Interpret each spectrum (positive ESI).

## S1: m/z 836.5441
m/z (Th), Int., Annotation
85.1016, 9, C6H13+
125.0029, 9, 
163.1446, 13, 
184.0723, 55, 
267.2646, 10, 
268.2787, 15, 
293.2395, 14, 
325.9924, 10, 
341.3091, 28, 
385.2696, 10, 
398.2742, 19, 
440.8312, 11, 
649.5073, 20, 
651.5372, 100, 
652.5378, 81, 
653.5371, 43, 
834.6077, 20, 
836.5419, 47, precursor
Interpretation: Level 3: PS 40:6 | C46H78NO10P | [M+H]+. tR 8.8 min.

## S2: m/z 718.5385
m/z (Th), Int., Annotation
121.1010, 4, C9H13+
123.1207, 5, 
135.1158, 6, C10H15+
153.0978, 4, 
184.0735, 29, C5H15NO4P+
186.0741, 4, C8H12NO4+
229.0945, 4, 
266.2584, 7, 
280.2651, 6, 
392.1173, 4, 
446.0711, 7, 
536.9276, 5, 
577.5193, 100, C37H69O4+
578.5211, 30, 
579.5224, 10, 
685.6076, 4, 
689.2345, 5, 
718.5472, 20, 
Interpretation: Ion formula C39H77NO8P+; adduct and structure open. Likely class: Glycerophospholipids. Confidence 0.99. tR 8.9 min.

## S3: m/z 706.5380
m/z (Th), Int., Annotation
184.0736, 100, 
186.0742, 4, C8H12NO4+
314.2706, 5, 
703.5631, 4, 
704.5534, 3, 
706.5417, 35, precursor
Interpretation: [M+H]+ of PC 30:0, C38H76NO8P (rule-based lipid annotation). tR 8.9 min.

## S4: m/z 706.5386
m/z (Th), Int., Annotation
124.9984, 5, C2H6O4P+
184.0387, 3, 
184.0744, 100, C12H10NO+
185.0793, 8, 
614.3840, 3, 
659.1345, 4, 
706.5407, 32, precursor
Interpretation: PC 30:0, C38H76NO8P, [M+H]+; phosphatidylcholine by its class-specific fragments. Only the total of carbons and double bonds is known. tR 8.9 min.

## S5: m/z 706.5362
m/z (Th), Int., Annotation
86.0962, 4, 
124.9996, 7, C2H6O4P+
184.0723, 100, C5H15NO4P+
185.0755, 8, 
274.0817, 3, 
306.0823, 4, 
339.2873, 4, 
358.1615, 4, 
391.2719, 3, 
401.0019, 3, 
468.3037, 3, 
498.2296, 3, 
524.4191, 3, 
563.9552, 3, 
667.5701, 4, 
688.3904, 5, 
704.5584, 5, 
706.5449, 35, 
Interpretation: phosphatidylcholine; PC 30:0; C38H76NO8P; [M+H]+. Sum composition; the individual chains are not resolved. tR 8.9 min.

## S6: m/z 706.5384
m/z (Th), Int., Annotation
107.9638, 3, 
124.9996, 9, C2H6O4P+
184.0732, 100, C5H15NO4P+
185.0771, 7, 
186.0771, 3, 
247.1720, 4, 
290.9757, 4, 
324.3173, 4, 
365.1242, 3, 
365.9411, 4, 
455.7787, 3, 
563.5107, 4, 
564.5168, 3, 
587.0419, 4, 
598.6458, 3, 
647.5488, 3, 
704.5624, 10, 
706.5419, 57, precursor
Interpretation: Level 3: PC 30:0 | C38H76NO8P | [M+H]+. tR 9.0 min.

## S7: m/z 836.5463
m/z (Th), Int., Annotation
93.0734, 9, 
119.0838, 7, 
184.0722, 35, 
207.7889, 6, 
308.2999, 8, 
341.3061, 6, 
342.3045, 6, 
398.2691, 6, C25H36NO3+
530.7139, 7, 
556.2726, 7, 
651.5375, 100, 
652.5325, 55, 
653.5475, 31, C43H73O4+
654.5519, 12, 
656.5684, 7, 
834.5255, 11, 
834.6073, 8, 
836.5363, 54, precursor
Interpretation: Lipid: PS 40:6 (C46H78NO10P, [M+H]+). tR 9.0 min.

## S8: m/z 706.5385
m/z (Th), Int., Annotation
113.1475, 4, 
156.0434, 5, C10H6NO+
184.0736, 100, C5H15NO4P+
184.8799, 4, 
185.0742, 13, 
186.0779, 3, 
226.8790, 3, 
233.0167, 5, 
292.3050, 3, 
313.2701, 4, 
326.8127, 4, 
392.2907, 5, C20H43NO4P+
464.2808, 4, 
641.8328, 4, 
644.2150, 4, 
702.5453, 6, 
703.5544, 7, 
706.5446, 75, 
Interpretation: Lipid: PC 30:0 (C38H76NO8P, [M+H]+). tR 9.0 min.

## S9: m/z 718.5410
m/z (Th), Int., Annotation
170.0406, 10, 
179.1047, 9, C11H15O2+
184.0744, 97, C12H10NO+
230.0064, 9, 
239.2388, 8, 
244.0262, 8, 
313.2678, 8, 
332.8342, 10, 
456.9705, 11, 
478.3301, 9, C24H49NO6P+
549.1685, 13, 
577.5197, 100, C37H69O4+
578.5301, 53, 
579.5291, 17, C37H71O4+
617.5634, 8, 
658.8636, 8, 
682.8243, 8, 
718.5379, 58, precursor
Interpretation: Ion formula C39H77NO8P+; adduct and structure open. Likely class: Glycerophospholipids. Confidence 1.00. tR 9.1 min.

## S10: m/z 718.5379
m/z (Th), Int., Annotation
113.1331, 9, C8H17+
124.9997, 12, C2H6O4P+
127.0028, 7, C5H3O4+
139.0696, 7, 
184.0712, 100, C9H12O4+•
185.0682, 7, 
193.1078, 7, 
283.2878, 7, 
292.1014, 15, 
421.7794, 7, 
433.2956, 7, 
577.2849, 12, 
577.3704, 7, 
577.4502, 7, 
577.5214, 86, 
578.5256, 60, C33H73NO4P+
687.3203, 7, 
718.5422, 36, precursor
Interpretation: Ion formula C39H77NO8P+; adduct and structure open. Likely class: Glycerophospholipids. Confidence 0.99. tR 9.2 min.

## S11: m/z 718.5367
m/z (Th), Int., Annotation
95.0849, 5, C7H11+
121.0274, 7, C7H5O2+
135.0044, 8, 
184.0732, 100, C5H15NO4P+
185.0762, 5, 
186.0792, 6, 
462.2381, 5, 
513.7360, 7, 
532.6064, 5, 
560.0668, 5, 
577.4263, 7, 
577.5189, 92, C37H69O4+
578.4484, 5, C31H65NO6P+
578.5321, 24, 
579.5182, 10, 
580.5272, 6, C36H70NO4+
716.3731, 9, 
718.5330, 43, precursor
Interpretation: Ion formula C39H77NO8P+; adduct and structure open. Likely class: Glycerophospholipids. Confidence 1.00. tR 9.2 min.

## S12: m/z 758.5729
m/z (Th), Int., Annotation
125.0009, 6, 
184.0732, 100, C5H15NO4P+
185.0777, 5, 
758.5743, 17, precursor
Interpretation: Fragments are those of a phosphatidylcholine. Mass fits PC 34:2, C42H80NO8P, as [M+H]+. tR 9.3 min.

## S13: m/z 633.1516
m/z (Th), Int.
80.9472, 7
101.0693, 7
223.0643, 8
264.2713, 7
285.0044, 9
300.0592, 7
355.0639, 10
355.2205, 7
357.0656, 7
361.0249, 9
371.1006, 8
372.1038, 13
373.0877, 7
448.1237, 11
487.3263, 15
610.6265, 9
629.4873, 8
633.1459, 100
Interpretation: No annotation. tR 9.3 min.

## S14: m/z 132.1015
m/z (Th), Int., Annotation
85.9415, 9, 
86.0967, 79, C5H12N+ loss of CH2O2
86.1171, 6, 
100.0157, 12, 
106.0177, 11, 
111.0168, 17, 
120.0244, 15, 
121.9629, 8, 
132.1020, 100, precursor
Interpretation: Likely formula C6H13NO2 ([M+H]+, ion C6H14NO2+). Confidence 0.97. tR 9.3 min.
Chance of each structure for C6H13NO2 [M+H]+: Leucine, CC(C)CC(N)C(=O)O 0.09 | Isoleucine, CCC(C)C(N)C(=O)O 0.04 | something else 0.87

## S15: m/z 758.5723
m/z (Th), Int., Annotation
184.0734, 100, C5H15NO4P+
754.5380, 4, 
758.5650, 14, precursor
Interpretation: phosphatidylcholine; PC 34:2; C42H80NO8P; [M+H]+. tR 9.4 min.

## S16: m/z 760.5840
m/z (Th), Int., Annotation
125.0023, 3, 
184.0731, 100, C5H15NO4P+
185.0770, 5, 
577.5236, 4, 
758.5756, 22, 
760.5822, 19, precursor
Interpretation: [M+H]+ of PC 34:1, C42H82NO8P (rule-based lipid annotation). tR 9.4 min.

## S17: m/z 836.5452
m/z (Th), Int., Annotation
184.0730, 26, 
341.3015, 4, C21H41O3+
354.3084, 5, 
618.2123, 4, 
649.5170, 8, 
651.5368, 100, 
652.5394, 37, 
653.4987, 4, 
653.5454, 14, 
654.5495, 5, 
655.5420, 5, 
834.6012, 16, 
836.5463, 36, precursor
Interpretation: Fragments are those of a phosphatidylserine. Mass fits PS 40:6, C46H78NO10P, as [M+H]+. tR 9.4 min.

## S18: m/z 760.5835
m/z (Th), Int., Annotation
184.0735, 100, C5H15NO4P+
185.0795, 4, 
758.5660, 12, 
760.5860, 11, precursor
Interpretation: phosphatidylcholine; PC 34:1; C42H82NO8P; [M+H]+. tR 9.4 min.

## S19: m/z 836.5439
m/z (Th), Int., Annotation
121.1005, 3, 
155.0139, 3, 
184.0731, 45, 
185.0772, 4, 
341.3000, 4, 
354.2970, 4, C21H40NO3+
385.2607, 3, 
399.2767, 3, 
549.5356, 3, 
649.5303, 5, C40H74O4P+
651.5360, 100, 
652.5378, 53, 
653.5441, 17, 
654.5530, 8, 
655.5662, 5, C43H75O4+
834.5967, 21, 
836.5424, 53, precursor
Interpretation: Fragments are those of a phosphatidylserine. Mass fits PS 40:6, C46H78NO10P, as [M+H]+. Sum composition; the individual chains are not resolved. tR 9.4 min.

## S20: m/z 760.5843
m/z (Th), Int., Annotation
124.9997, 5, C2H6O4P+
184.0729, 100, C5H15NO4P+
185.0769, 11, 
577.5204, 4, 
758.5718, 22, 
760.5861, 31, precursor
Interpretation: phosphatidylcholine; PC 34:1; C42H82NO8P; [M+H]+. tR 9.5 min.

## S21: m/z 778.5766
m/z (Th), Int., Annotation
184.0737, 83, 
274.0962, 16, 
387.2732, 17, 
390.2863, 13, 
415.3358, 22, C31H43+
416.3200, 22, 
500.6880, 13, 
538.3387, 14, C30H51O6P+•
618.9736, 12, 
637.5522, 29, C43H73O3+
638.5472, 16, 
639.5831, 12, 
640.5803, 12, 
693.9967, 12, 
776.5200, 18, 
776.5602, 17, 
776.5936, 19, 
778.5721, 100, precursor
Interpretation: Formula only (level 4): ion C45H81NO7P+; adduct uncertain. tR 9.6 min.

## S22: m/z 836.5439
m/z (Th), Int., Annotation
184.0737, 100, 
185.0748, 11, 
201.1633, 3, 
207.9972, 4, 
267.2784, 4, 
341.3062, 9, 
354.3008, 7, C21H40NO3+
398.2673, 4, 
651.4583, 3, 
651.5356, 90, 
652.5410, 45, 
653.5449, 18, 
654.5500, 8, 
655.5673, 5, C43H75O4+
832.5793, 4, 
834.5313, 7, 
834.6028, 46, 
836.5473, 39, precursor
Interpretation: [M+H]+ of PS 40:6, C46H78NO10P (rule-based lipid annotation). tR 9.6 min.

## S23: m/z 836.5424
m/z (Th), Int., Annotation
184.0729, 100, 
185.0744, 6, 
341.3060, 4, 
398.2653, 3, 
651.5366, 73, 
652.5400, 43, C39H75NO4P+
653.5505, 14, C43H73O4+
655.5718, 3, 
834.5203, 4, 
834.6006, 62, 
836.5439, 38, precursor
Interpretation: Level 3: PS 40:6 | C46H78NO10P | [M+H]+. Only the total of carbons and double bonds is known. tR 9.6 min.

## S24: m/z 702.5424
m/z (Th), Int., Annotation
99.0833, 11, 
109.1004, 15, C8H13+
119.0855, 10, C9H11+
149.1352, 11, 
184.0722, 74, C5H15NO4P+
292.3072, 9, 
313.2738, 100, C19H37O3+
314.2757, 18, 
339.2932, 63, C24H37N+•
340.3097, 11, 
364.2551, 15, 
390.2680, 33, 
391.2801, 17, 
466.8890, 10, 
561.5192, 20, C37H69O3+
562.5054, 9, 
613.0802, 12, 
702.5349, 83, precursor
Interpretation: Ion formula C39H77NO7P+; adduct and structure open. Likely class: Glycerophospholipids. Confidence 0.98. tR 9.7 min.

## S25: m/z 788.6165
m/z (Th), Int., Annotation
184.0733, 100, C5H15NO4P+
185.0783, 10, 
601.5122, 4, 
605.5534, 4, 
784.5933, 5, 
785.5893, 6, 
786.6070, 5, 
788.6163, 19, precursor
Interpretation: phosphatidylcholine; PC 36:1; C44H86NO8P; [M+H]+. tR 9.7 min.

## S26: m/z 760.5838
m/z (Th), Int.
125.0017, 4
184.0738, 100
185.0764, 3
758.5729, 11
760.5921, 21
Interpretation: PC 34:1, C42H82NO8P, [M+H]+; phosphatidylcholine by its class-specific fragments. tR 9.7 min.

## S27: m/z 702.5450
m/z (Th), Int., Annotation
79.0515, 11, 
124.8565, 14, 
184.0752, 95, C12H10NO+
266.2831, 15, C18H36N+
308.2830, 11, 
313.1192, 10, 
313.2265, 10, 
313.2771, 57, C22H35N+•
314.2772, 16, 
339.2895, 100, C21H39O3+
364.2664, 10, 
390.2171, 11, 
390.2764, 41, C20H41NO4P+
419.2516, 11, C21H40O6P+
436.2845, 12, 
561.5229, 48, C37H69O3+
562.5323, 20, C33H73NO3P+
702.5435, 91, precursor
Interpretation: Ion formula C39H77NO7P+; adduct and structure open. Likely class: Glycerophospholipids. Confidence 0.96. tR 9.7 min.

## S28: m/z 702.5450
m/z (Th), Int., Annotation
109.0936, 9, 
184.0720, 100, C5H15NO4P+
221.2206, 9, 
266.2814, 19, C18H36N+
295.3311, 8, 
313.2728, 87, C19H37O3+
314.2757, 13, 
339.2890, 74, C21H39O3+
340.2951, 22, 
364.2576, 24, C18H39NO4P+
390.2795, 44, 
391.2812, 10, 
436.2813, 15, C21H43NO6P+
561.5229, 53, C37H69O3+
562.5243, 28, 
563.5367, 11, C37H71O3+
699.9746, 8, 
702.5372, 70, precursor
Interpretation: Ion formula C39H77NO7P+; adduct and structure open. Confidence 0.98. tR 9.7 min.

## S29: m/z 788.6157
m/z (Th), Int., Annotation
184.0429, 4, 
184.0734, 100, C5H15NO4P+
185.0762, 10, 
784.5908, 11, 
785.5977, 11, 
786.5963, 10, 
788.6187, 35, precursor
Interpretation: PC 36:1, C44H86NO8P, [M+H]+; phosphatidylcholine by its class-specific fragments. Only the total of carbons and double bonds is known. tR 9.7 min.

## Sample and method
Acquired on: maXis
Sample metadata: run type: pooled QC
Data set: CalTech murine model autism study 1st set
